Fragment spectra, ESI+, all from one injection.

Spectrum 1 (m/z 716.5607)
pk 682.453 9
pk 638.426 8
pk 581.373 8
pk 578.515 8 "C36H68NO4+"
pk 577.524 13
pk 544.397 10
pk 427.111 8
pk 418.299 11
pk 356.060 9
pk 331.005 8
pk 282.279 8 "C18H36NO+"
pk 254.829 11
pk 247.967 8
pk 231.067 8
pk 226.954 8
pk 226.048 8 "C6H13NO6P+"
pk 208.944 8
pk 184.073 100
pk 178.111 10
pk 151.106 10
pk 125.003 8
pk 97.068 10
Result: [M+H]+ of PC O-32:2, C40H78NO7P (rule-based lipid annotation). Only the total of carbons and double bonds is known. RT 494 s.

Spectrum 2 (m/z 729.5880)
pk 670.464 10
pk 667.492 11
pk 666.498 19
pk 598.190 10
pk 587.546 11
pk 585.525 20
pk 558.468 10 "C32H65NO4P+"
pk 543.495 14
pk 542.472 13 "C32H65NO3P+"
pk 362.266 11
pk 340.295 15
pk 338.275 10
pk 337.270 17
pk 321.270 11
pk 281.286 10
pk 256.247 10
pk 186.086 11
pk 184.072 100
pk 176.065 12
pk 99.114 13
pk 89.058 9
pk 79.052 11
Result: [M+H]+ of SM 36:2;O2, C41H81N2O6P (rule-based lipid annotation). Sum composition; the individual chains are not resolved. RT 500 s.

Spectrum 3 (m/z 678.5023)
pk 678.511 22 "C36H73NO8P+ precursor"
pk 591.294 13
pk 397.234 12 "C18H38O7P+"
pk 385.850 13
pk 376.871 13
pk 346.803 11
pk 341.114 12
pk 320.044 10
pk 304.980 10
pk 285.022 10
pk 268.221 11
pk 226.955 11
pk 213.108 12
pk 201.111 11 "C10H17O4+"
pk 193.989 12
pk 185.077 25
pk 184.892 10
pk 184.072 100
pk 155.180 11 "C11H23+"
pk 148.011 11
pk 127.080 15
pk 82.943 11
Result: Fragments are those of a phosphatidylcholine. Mass fits PC 28:0, C36H72NO8P, as [M+H]+. RT 572 s.

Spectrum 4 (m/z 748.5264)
pk 748.515 11
pk 705.485 8 "C41H70O7P+ (C2H5N lost)"
pk 703.476 5
pk 456.134 5
pk 390.282 8 "C27H36NO+"
pk 388.262 12
pk 387.297 10
pk 362.271 10 "C22H36NO3+"
pk 361.274 18 "C23H37O3+"
pk 337.270 6
pk 273.121 7
pk 269.231 8
pk 233.233 5
pk 223.239 5
pk 184.188 6
pk 184.072 100
pk 175.142 5
pk 164.006 5
pk 161.097 8 "C11H13O+"
pk 133.100 5 "C10H13+"
pk 101.059 5 "C5H9O2+"
pk 93.077 5
Result: Best ion formula, uncertain: C43H75NO7P+. Class: Glycerophospholipids. (p = 0.74). RT 575 s.

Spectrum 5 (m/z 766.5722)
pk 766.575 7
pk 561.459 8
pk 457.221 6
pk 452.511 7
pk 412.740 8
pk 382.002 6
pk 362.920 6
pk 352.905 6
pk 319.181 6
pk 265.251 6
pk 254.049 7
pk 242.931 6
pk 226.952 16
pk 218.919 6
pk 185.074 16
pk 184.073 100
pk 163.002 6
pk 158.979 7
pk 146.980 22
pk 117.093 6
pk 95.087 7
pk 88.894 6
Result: Composition C44H81NO7P+; not identified further. Class: Glycerophospholipids. (p = 0.95). RT 789 s.

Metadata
MS platform: maXis
Method: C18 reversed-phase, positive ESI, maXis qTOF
Run type: blank
Project: Cross Sectional CF Sputum Samples
Tags: cystic fibrosis, sputum
MassIVE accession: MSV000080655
